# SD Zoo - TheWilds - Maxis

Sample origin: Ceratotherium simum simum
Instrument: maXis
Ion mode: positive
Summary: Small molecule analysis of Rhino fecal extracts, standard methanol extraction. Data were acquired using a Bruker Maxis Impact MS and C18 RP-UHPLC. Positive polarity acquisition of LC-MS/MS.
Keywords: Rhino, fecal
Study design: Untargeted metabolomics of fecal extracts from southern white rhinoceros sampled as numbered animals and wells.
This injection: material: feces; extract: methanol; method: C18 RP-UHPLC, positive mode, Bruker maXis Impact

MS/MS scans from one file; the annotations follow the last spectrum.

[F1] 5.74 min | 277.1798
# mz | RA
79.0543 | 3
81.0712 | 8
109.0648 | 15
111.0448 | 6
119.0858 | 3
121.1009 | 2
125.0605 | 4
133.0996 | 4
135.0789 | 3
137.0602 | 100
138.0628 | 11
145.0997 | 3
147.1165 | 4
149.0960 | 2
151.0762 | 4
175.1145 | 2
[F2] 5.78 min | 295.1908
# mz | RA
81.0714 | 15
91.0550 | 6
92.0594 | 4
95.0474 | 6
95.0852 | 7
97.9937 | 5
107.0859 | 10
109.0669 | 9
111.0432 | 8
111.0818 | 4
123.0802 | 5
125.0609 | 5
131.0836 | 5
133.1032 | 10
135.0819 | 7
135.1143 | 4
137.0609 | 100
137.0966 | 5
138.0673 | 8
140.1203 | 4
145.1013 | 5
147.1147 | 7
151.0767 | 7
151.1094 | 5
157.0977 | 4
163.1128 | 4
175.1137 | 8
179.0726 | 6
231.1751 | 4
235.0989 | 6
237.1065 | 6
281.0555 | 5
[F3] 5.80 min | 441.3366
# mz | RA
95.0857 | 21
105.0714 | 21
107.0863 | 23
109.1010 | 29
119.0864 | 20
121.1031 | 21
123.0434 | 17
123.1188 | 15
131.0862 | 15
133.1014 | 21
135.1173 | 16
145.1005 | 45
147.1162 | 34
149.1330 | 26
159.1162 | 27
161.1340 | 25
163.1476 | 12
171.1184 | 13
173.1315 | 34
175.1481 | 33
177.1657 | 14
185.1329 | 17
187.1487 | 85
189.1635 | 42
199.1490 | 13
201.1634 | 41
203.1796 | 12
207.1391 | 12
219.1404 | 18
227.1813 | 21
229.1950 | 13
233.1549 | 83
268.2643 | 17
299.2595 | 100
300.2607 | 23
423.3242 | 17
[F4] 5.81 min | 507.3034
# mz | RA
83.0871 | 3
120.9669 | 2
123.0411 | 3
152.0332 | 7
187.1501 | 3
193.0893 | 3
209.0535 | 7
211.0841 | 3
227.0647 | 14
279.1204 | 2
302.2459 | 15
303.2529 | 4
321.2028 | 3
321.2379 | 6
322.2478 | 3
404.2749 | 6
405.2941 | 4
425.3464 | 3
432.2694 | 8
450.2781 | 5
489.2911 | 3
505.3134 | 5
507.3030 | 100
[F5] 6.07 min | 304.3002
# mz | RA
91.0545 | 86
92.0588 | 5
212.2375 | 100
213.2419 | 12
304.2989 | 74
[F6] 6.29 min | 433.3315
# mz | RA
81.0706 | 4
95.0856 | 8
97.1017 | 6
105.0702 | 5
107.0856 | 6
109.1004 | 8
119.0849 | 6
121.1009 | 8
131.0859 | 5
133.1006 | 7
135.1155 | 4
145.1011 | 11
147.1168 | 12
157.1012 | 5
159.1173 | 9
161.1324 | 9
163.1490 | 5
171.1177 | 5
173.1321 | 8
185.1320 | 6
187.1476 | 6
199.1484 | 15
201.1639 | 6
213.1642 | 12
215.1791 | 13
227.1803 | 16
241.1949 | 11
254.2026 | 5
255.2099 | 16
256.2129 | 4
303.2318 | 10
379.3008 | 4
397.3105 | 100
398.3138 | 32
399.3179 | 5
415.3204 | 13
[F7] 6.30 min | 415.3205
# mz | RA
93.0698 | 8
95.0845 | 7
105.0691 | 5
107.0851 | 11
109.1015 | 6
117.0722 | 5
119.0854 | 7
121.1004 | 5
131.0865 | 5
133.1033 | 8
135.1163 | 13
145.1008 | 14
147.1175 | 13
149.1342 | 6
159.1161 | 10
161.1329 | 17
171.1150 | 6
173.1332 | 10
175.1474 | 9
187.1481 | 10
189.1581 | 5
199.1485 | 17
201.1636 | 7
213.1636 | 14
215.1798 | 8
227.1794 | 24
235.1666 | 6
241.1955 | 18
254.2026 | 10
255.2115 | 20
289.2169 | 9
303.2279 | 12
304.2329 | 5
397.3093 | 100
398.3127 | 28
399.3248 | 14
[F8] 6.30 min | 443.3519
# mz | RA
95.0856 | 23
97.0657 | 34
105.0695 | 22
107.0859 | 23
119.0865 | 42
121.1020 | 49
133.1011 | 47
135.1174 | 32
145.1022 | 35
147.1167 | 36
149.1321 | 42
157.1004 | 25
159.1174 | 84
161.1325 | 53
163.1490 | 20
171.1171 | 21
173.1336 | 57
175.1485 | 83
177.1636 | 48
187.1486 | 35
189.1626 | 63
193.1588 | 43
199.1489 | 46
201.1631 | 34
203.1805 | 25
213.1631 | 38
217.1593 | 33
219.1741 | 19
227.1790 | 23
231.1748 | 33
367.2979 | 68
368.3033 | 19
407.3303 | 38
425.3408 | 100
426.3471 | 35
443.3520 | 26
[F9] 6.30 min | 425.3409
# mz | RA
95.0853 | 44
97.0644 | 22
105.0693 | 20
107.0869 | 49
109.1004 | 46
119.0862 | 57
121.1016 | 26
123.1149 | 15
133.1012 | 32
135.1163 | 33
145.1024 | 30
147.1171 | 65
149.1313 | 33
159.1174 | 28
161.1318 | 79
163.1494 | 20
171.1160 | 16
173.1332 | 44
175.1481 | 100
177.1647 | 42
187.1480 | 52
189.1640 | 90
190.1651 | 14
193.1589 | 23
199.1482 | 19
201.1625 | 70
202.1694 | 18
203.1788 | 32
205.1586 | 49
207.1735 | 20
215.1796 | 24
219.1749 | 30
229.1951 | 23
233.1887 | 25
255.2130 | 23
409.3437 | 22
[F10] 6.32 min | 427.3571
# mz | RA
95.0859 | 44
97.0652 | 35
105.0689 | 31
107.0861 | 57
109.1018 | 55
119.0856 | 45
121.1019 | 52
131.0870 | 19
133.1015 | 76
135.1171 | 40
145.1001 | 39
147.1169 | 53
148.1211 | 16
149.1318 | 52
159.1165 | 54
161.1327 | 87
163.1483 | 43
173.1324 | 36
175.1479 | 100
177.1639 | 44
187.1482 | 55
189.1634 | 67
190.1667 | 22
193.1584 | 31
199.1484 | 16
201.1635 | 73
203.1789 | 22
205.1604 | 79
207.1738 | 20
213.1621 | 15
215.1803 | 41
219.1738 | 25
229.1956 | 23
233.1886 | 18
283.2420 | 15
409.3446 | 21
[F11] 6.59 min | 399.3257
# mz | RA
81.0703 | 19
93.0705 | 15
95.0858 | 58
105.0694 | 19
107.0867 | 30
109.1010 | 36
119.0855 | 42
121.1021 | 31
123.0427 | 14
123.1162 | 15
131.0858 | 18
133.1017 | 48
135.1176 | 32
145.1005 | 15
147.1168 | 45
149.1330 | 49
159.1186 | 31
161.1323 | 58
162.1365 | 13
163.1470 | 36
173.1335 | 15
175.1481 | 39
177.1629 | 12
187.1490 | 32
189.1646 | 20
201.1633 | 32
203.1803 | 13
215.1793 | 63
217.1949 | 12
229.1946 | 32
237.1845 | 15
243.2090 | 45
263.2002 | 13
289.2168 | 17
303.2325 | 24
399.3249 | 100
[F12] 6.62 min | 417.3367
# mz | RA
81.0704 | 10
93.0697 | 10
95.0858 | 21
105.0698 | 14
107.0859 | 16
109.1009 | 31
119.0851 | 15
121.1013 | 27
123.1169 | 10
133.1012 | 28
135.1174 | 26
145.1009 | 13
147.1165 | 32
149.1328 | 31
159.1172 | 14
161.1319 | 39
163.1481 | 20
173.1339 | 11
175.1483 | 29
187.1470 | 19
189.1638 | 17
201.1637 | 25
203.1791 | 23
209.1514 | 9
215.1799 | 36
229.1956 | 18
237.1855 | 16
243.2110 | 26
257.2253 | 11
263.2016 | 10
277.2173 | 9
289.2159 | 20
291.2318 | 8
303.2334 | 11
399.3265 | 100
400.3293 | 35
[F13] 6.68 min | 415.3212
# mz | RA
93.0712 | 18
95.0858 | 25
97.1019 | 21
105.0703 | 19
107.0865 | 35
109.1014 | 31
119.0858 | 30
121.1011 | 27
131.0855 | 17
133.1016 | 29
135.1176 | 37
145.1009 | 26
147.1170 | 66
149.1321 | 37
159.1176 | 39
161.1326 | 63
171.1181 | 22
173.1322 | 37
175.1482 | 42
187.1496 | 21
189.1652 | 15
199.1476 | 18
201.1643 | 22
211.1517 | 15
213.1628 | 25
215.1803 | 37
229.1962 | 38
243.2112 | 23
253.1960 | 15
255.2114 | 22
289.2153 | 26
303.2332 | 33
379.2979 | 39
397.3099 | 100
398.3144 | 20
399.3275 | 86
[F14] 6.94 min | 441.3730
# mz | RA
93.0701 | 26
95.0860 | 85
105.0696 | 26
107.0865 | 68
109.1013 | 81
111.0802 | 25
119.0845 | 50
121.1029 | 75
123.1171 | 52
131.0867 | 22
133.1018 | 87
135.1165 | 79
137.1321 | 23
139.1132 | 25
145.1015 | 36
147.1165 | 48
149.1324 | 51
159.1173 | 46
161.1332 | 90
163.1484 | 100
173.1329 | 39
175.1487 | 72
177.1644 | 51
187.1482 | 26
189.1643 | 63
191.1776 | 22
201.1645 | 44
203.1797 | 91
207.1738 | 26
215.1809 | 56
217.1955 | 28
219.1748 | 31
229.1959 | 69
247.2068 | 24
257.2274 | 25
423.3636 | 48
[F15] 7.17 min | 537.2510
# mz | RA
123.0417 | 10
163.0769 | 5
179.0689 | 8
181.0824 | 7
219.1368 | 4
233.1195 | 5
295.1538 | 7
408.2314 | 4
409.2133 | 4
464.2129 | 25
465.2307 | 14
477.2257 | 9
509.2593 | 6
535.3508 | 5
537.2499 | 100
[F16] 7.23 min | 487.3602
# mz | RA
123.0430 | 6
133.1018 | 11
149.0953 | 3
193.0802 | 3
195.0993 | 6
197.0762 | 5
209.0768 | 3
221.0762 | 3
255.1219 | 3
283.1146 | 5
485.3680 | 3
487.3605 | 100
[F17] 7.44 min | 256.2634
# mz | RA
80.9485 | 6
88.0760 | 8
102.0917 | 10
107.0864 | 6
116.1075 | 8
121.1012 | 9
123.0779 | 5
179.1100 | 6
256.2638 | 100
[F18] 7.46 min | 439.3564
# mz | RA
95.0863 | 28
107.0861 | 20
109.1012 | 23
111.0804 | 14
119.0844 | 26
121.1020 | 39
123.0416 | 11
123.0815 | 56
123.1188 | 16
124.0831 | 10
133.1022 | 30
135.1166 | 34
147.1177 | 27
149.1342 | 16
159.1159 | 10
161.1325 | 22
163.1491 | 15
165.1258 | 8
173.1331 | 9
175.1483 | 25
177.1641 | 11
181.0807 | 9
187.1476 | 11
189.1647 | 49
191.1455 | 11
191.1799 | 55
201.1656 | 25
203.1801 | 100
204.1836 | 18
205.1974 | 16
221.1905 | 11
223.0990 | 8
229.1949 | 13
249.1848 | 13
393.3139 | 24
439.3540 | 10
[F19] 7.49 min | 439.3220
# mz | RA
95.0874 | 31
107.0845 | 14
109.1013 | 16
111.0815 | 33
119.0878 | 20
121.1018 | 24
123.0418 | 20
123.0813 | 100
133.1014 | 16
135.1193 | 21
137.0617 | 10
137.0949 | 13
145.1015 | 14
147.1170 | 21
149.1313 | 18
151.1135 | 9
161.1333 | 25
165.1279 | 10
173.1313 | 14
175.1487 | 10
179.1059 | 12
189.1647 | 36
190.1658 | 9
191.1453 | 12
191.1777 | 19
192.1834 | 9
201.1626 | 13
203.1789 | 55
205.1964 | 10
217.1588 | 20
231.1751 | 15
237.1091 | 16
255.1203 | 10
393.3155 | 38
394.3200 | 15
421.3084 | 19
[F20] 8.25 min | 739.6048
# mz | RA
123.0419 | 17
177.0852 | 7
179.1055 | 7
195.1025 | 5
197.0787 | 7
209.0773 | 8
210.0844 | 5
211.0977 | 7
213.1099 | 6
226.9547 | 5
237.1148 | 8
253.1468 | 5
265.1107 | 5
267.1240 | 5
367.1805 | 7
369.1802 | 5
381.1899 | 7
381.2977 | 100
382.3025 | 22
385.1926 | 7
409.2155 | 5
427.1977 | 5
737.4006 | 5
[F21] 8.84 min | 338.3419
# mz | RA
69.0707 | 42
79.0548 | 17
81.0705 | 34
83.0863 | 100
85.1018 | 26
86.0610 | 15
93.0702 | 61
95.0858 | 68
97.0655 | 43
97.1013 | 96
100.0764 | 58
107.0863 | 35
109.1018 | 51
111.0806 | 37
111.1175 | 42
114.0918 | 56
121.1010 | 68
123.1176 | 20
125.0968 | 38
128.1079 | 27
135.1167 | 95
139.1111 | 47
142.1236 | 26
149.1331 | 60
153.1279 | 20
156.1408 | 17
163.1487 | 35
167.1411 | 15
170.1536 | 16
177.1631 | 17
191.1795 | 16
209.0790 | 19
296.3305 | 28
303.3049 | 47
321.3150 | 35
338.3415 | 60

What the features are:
F1 (277.1798): Composition C17H25O3+; not identified further.
Peaks:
151.0762 = C9H11O2+
111.0448 = C6H7O2+
109.0648 = C7H9O+
F2 (295.1908): Composition C17H27O4+; not identified further.
Peaks:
163.1128 = C11H15O+
145.1013 = C11H13+
137.0966 = C9H13O+
123.0802 = C8H11O+
107.0859 = C8H11+
95.0852 = C7H11+
91.0550 = C7H7+
F3 (441.3366): Composition C29H45O3+; not identified further.
Structure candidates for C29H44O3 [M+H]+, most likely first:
Akebonic Acid, C=C1CCC2(C(=O)O)CCC3(C)C(=CCC4C5(C)CCC(O)C(C)(C)C5CCC43C)C2C1: 0.12
none of these: 0.88
Peaks:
423.3242 = C29H43O2+
299.2595 = C18H35O3+
233.1549 = C15H21O2+
229.1950 = C17H25+
207.1391 = C13H19O2+
203.1796 = C15H23+
201.1634 = C15H21+
199.1490 = C15H19+
189.1635 = C14H21+
187.1487 = C14H19+
185.1329 = C14H17+
175.1481 = C13H19+
163.1476 = C12H19+
159.1162 = C12H15+
149.1330 = C11H17+
147.1162 = C11H15+
145.1005 = C11H13+
135.1173 = C10H15+
133.1014 = C10H13+
131.0862 = C10H11+
119.0864 = C9H11+
109.1010 = C8H13+
107.0863 = C8H11+
95.0857 = C7H11+
F4 (507.3034): C25H44N2NaO7+; most likely C25H44N2O7 as [M+Na]+. No structure assigned. Likely class: Carboxylic acids and derivatives.
Structure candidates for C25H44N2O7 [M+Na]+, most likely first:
O=CCCCCCCCCCCCCCCCCC(=O)NC(CCC(=O)NCC(=O)O)C(=O)O: 0.43
none of these: 0.57
Peaks:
507.3030 = C25H44N2NaO7+ (precursor)
321.2379 = C15H33N2O5+
303.2529 = C17H35O4+
302.2459 = C18H33NNaO+
227.0647 = C7H12N2NaO5+
209.0535 = C7H10N2NaO4+
193.0893 = C14H11N+•
F5 (304.3002): Composition C21H38N+; not identified further. Likely class: Benzene and substituted derivatives.
Peaks:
304.2989 = C21H38N+ (precursor)
212.2375 = C14H30N+
91.0545 = C7H7+
F6 (433.3315): Putatively trihydroxycholestanoic acid (C27H46O5, [M+H-H2O]+): C12(C)CCC(O)CC1CC(O)C1C2CC(O)C2(C)C(C(C)CCCC(C)C(=O)O)CCC12. Belongs to Lipids and lipid-like molecules / Steroids and steroid derivatives.
Peaks:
415.3204 = C27H43O3+
397.3105 = C27H41O2+
379.3008 = C27H39O+
303.2318 = C20H31O2+
255.2099 = C19H27+
241.1949 = C18H25+
227.1803 = C17H23+
215.1791 = C16H23+
213.1642 = C16H21+
201.1639 = C15H21+
199.1484 = C15H19+
187.1476 = C14H19+
185.1320 = C14H17+
173.1321 = C13H17+
171.1177 = C13H15+
161.1324 = C12H17+
159.1173 = C12H15+
157.1012 = C12H13+
147.1168 = C11H15+
145.1011 = C11H13+
133.1006 = C10H13+
131.0859 = C10H11+
121.1009 = C9H13+
119.0849 = C9H11+
109.1004 = C8H13+
107.0856 = C8H11+
105.0702 = C8H9+
97.1017 = C7H13+
95.0856 = C7H11+
F7 (415.3205): C27H46O5, seen as [M+H-2H2O]+. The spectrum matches trihydroxycholestanoic acid, CC(CCCC(C)C1CCC2C3C(O)CC4CC(O)CCC4(C)C3CC(O)C12C)C(=O)O (MSI level 2).
Peaks:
397.3093 = C27H41O2+
289.2169 = C19H29O2+
255.2115 = C19H27+
241.1955 = C18H25+
227.1794 = C17H23+
215.1798 = C16H23+
213.1636 = C16H21+
201.1636 = C15H21+
199.1485 = C15H19+
187.1481 = C14H19+
175.1474 = C13H19+
173.1332 = C13H17+
161.1329 = C12H17+
147.1175 = C11H15+
145.1008 = C11H13+
135.1163 = C10H15+
131.0865 = C10H11+
121.1004 = C9H13+
119.0854 = C9H11+
109.1015 = C8H13+
107.0851 = C8H11+
105.0691 = C8H9+
F8 (443.3519): Level 3: related to the [M+H]+ ion of a known compound, C=C(C)C1CCC2(C(=O)O)CCC3(C)C(CCC4C5(C)CCC(=O)C(C)(C)C5C(O)CC43C)C12, with -CO (-27.9949 Da). (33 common, 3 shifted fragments) Formula C29H46O3, [M+H]+. The link is tentative.
Peaks:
443.3520 = C29H47O3+ (precursor)
425.3408 = C29H45O2+
407.3303 = C29H43O+
231.1748 = C16H23O+
219.1741 = C15H23O+
217.1593 = C15H21O+
213.1631 = C16H21+
203.1805 = C15H23+
201.1631 = C15H21+
199.1489 = C15H19+
193.1588 = C13H21O+
187.1486 = C14H19+
177.1636 = C13H21+
175.1485 = C13H19+
173.1336 = C13H17+
171.1171 = C13H15+
163.1490 = C12H19+
161.1325 = C12H17+
159.1174 = C12H15+
149.1321 = C11H17+
147.1167 = C11H15+
145.1022 = C11H13+
135.1174 = C10H15+
133.1011 = C10H13+
121.1020 = C9H13+
119.0865 = C9H11+
107.0859 = C8H11+
105.0695 = C8H9+
95.0856 = C7H11+
F9 (425.3409): Composition C29H45O2+; not identified further. Possibly an in-source product of F8.
Peaks:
229.1951 = C17H25+
219.1749 = C15H23O+
215.1796 = C16H23+
205.1586 = C14H21O+
203.1788 = C15H23+
199.1482 = C15H19+
193.1589 = C13H21O+
189.1640 = C14H21+
187.1480 = C14H19+
177.1647 = C13H21+
175.1481 = C13H19+
173.1332 = C13H17+
161.1318 = C12H17+
159.1174 = C12H15+
147.1171 = C11H15+
145.1024 = C11H13+
135.1163 = C10H15+
133.1012 = C10H13+
121.1016 = C9H13+
119.0862 = C9H11+
109.1004 = C8H13+
105.0693 = C8H9+
97.0644 = C6H9O+
95.0853 = C7H11+
F10 (427.3571): Composition C29H47O2+; not identified further. Likely class: Prenol lipids.
Peaks:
283.2420 = C21H31+
229.1956 = C17H25+
219.1738 = C15H23O+
215.1803 = C16H23+
207.1738 = C14H23O+
203.1789 = C15H23+
201.1635 = C15H21+
199.1484 = C15H19+
193.1584 = C13H21O+
189.1634 = C14H21+
187.1482 = C14H19+
177.1639 = C13H21+
175.1479 = C13H19+
173.1324 = C13H17+
163.1483 = C12H19+
161.1327 = C12H17+
159.1165 = C12H15+
149.1318 = C11H17+
147.1169 = C11H15+
135.1171 = C10H15+
133.1015 = C10H13+
121.1019 = C9H13+
119.0856 = C9H11+
109.1018 = C8H13+
107.0861 = C8H11+
97.0652 = C6H9O+
95.0859 = C7H11+
F11 (399.3257): Level 3: related to the [M+H-2H2O]+ ion of 5beta-Cholestane-3alpha,7alpha,26-triol, CC(CO)CCCC(C)C1CCC2C3C(O)CC4CC(O)CCC4(C)C3CCC12C, with +O -H2 (+13.9793 Da). (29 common, 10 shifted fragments) Ion formula C27H43O2+. Most simply CH2 oxidized to a carbonyl, position undetermined. May be an in-source fragment of F12.
Peaks:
399.3249 = C27H43O2+ (precursor)
303.2325 = C20H31O2+
289.2168 = C19H29O2+
263.2002 = C17H27O2+
237.1845 = C15H25O2+
229.1946 = C17H25+
217.1949 = C16H25+
215.1793 = C16H23+
203.1803 = C15H23+
201.1633 = C15H21+
189.1646 = C14H21+
187.1490 = C14H19+
175.1481 = C13H19+
173.1335 = C13H17+
161.1323 = C12H17+
149.1330 = C11H17+
147.1168 = C11H15+
145.1005 = C11H13+
135.1176 = C10H15+
133.1017 = C10H13+
131.0858 = C10H11+
123.1162 = C9H15+
121.1021 = C9H13+
119.0855 = C9H11+
109.1010 = C8H13+
105.0694 = C8H9+
95.0858 = C7H11+
F12 (417.3367): Composition C27H45O3+; not identified further. Likely class: Steroids and steroid derivatives.
Peaks:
399.3265 = C27H43O2+
303.2334 = C20H31O2+
291.2318 = C19H31O2+
289.2159 = C19H29O2+
277.2173 = C18H29O2+
263.2016 = C17H27O2+
243.2110 = C18H27+
237.1855 = C15H25O2+
229.1956 = C17H25+
215.1799 = C16H23+
203.1791 = C15H23+
201.1637 = C15H21+
189.1638 = C14H21+
175.1483 = C13H19+
163.1481 = C12H19+
161.1319 = C12H17+
159.1172 = C12H15+
149.1328 = C11H17+
147.1165 = C11H15+
145.1009 = C11H13+
135.1174 = C10H15+
133.1012 = C10H13+
123.1169 = C9H15+
121.1013 = C9H13+
119.0851 = C9H11+
109.1009 = C8H13+
107.0859 = C8H11+
105.0698 = C8H9+
95.0858 = C7H11+
93.0697 = C7H9+
81.0704 = C6H9+
F13 (415.3212): Composition C27H43O3+; not identified further. Likely class: Steroids and steroid derivatives.
Peaks:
397.3099 = C27H41O2+
303.2332 = C20H31O2+
289.2153 = C19H29O2+
255.2114 = C19H27+
253.1960 = C19H25+
243.2112 = C18H27+
229.1962 = C17H25+
215.1803 = C16H23+
201.1643 = C15H21+
199.1476 = C15H19+
175.1482 = C13H19+
173.1322 = C13H17+
161.1326 = C12H17+
159.1176 = C12H15+
149.1321 = C11H17+
147.1170 = C11H15+
145.1009 = C11H13+
135.1176 = C10H15+
133.1016 = C10H13+
131.0855 = C10H11+
121.1011 = C9H13+
119.0858 = C9H11+
109.1014 = C8H13+
107.0865 = C8H11+
105.0703 = C8H9+
97.1019 = C7H13+
95.0858 = C7H11+
F14 (441.3730): [M+H]+ of Soyaspongenol C (C30H48O2); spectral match. OCC1(C)C(O)CCC2(C)C1CCC1(C)C2CC=C2C3CC(C)(C)C=CC3(C)CCC21C.
Peaks:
423.3636 = C30H47O+
257.2274 = C19H29+
247.2068 = C17H27O+
229.1959 = C17H25+
219.1748 = C15H23O+
217.1955 = C16H25+
203.1797 = C15H23+
201.1645 = C15H21+
189.1643 = C14H21+
187.1482 = C14H19+
177.1644 = C13H21+
175.1487 = C13H19+
173.1329 = C13H17+
163.1484 = C12H19+
161.1332 = C12H17+
159.1173 = C12H15+
149.1324 = C11H17+
147.1165 = C11H15+
145.1015 = C11H13+
137.1321 = C10H17+
135.1165 = C10H15+
133.1018 = C10H13+
131.0867 = C10H11+
123.1171 = C9H15+
111.0802 = C7H11O+
109.1013 = C8H13+
107.0865 = C8H11+
105.0696 = C8H9+
95.0860 = C7H11+
93.0701 = C7H9+
F15 (537.2510): Unknown.
F16 (487.3602): No confident match or formula.
F17 (256.2634): Composition C16H34NO+; not identified further.
Structure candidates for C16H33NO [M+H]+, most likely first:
N-tetradecylacetamide, CCCCCCCCCCCCCCNC(C)=O: 0.11
Palmitamide, CCCCCCCCCCCCCCCC(N)=O: 0.08
N-methylpentadecanamide, CCCCCCCCCCCCCCC(=O)NC: 0.04
none of these: 0.77
Peaks:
256.2638 = C16H34NO+ (precursor)
121.1012 = C9H13+
116.1075 = C6H14NO+
107.0864 = C8H11+
102.0917 = C5H12NO+
88.0760 = C4H10NO+
F18 (439.3564): Composition C30H47O2+; not identified further. Likely class: Prenol lipids.
Peaks:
439.3540 = C30H47O2+ (precursor)
393.3139 = C28H41O+
249.1848 = C16H25O2+
229.1949 = C17H25+
221.1905 = C15H25O+
203.1801 = C15H23+
191.1799 = C14H23+
189.1647 = C14H21+
187.1476 = C14H19+
177.1641 = C13H21+
175.1483 = C13H19+
173.1331 = C13H17+
163.1491 = C12H19+
161.1325 = C12H17+
147.1177 = C11H15+
135.1166 = C10H15+
133.1022 = C10H13+
123.0815 = C8H11O+
121.1020 = C9H13+
111.0804 = C7H11O+
109.1012 = C8H13+
107.0861 = C8H11+
95.0863 = C7H11+
F19 (439.3220): Composition C29H43O3+; not identified further.
Peaks:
393.3155 = C28H41O+
231.1751 = C16H23O+
217.1588 = C15H21O+
205.1964 = C15H25+
203.1789 = C15H23+
189.1647 = C14H21+
179.1059 = C11H15O2+
175.1487 = C13H19+
165.1279 = C11H17O+
161.1333 = C12H17+
147.1170 = C11H15+
145.1015 = C11H13+
133.1014 = C10H13+
123.0813 = C8H11O+
121.1018 = C9H13+
111.0815 = C7H11O+
109.1013 = C8H13+
F20 (739.6048): No annotation.
F21 (338.3419): Composition C22H44NO+; not identified further. Likely class: Fatty Acyls.
Peaks:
338.3415 = C22H44NO+ (precursor)
321.3150 = C22H41O+
303.3049 = C22H39+
296.3305 = C20H42N+
177.1631 = C13H21+
170.1536 = C10H20NO+
163.1487 = C12H19+
153.1279 = C10H17O+
149.1331 = C11H17+
142.1236 = C8H16NO+
139.1111 = C9H15O+
135.1167 = C10H15+
128.1079 = C7H14NO+
125.0968 = C8H13O+
123.1176 = C9H15+
121.1010 = C9H13+
114.0918 = C6H12NO+
111.1175 = C8H15+
111.0806 = C7H11O+
109.1018 = C8H13+
107.0863 = C8H11+
100.0764 = C5H10NO+
97.1013 = C7H13+
97.0655 = C6H9O+
95.0858 = C7H11+
93.0702 = C7H9+
86.0610 = C4H8NO+
85.1018 = C6H13+
83.0863 = C6H11+
81.0705 = C6H9+
79.0548 = C6H7+
69.0707 = C5H9+
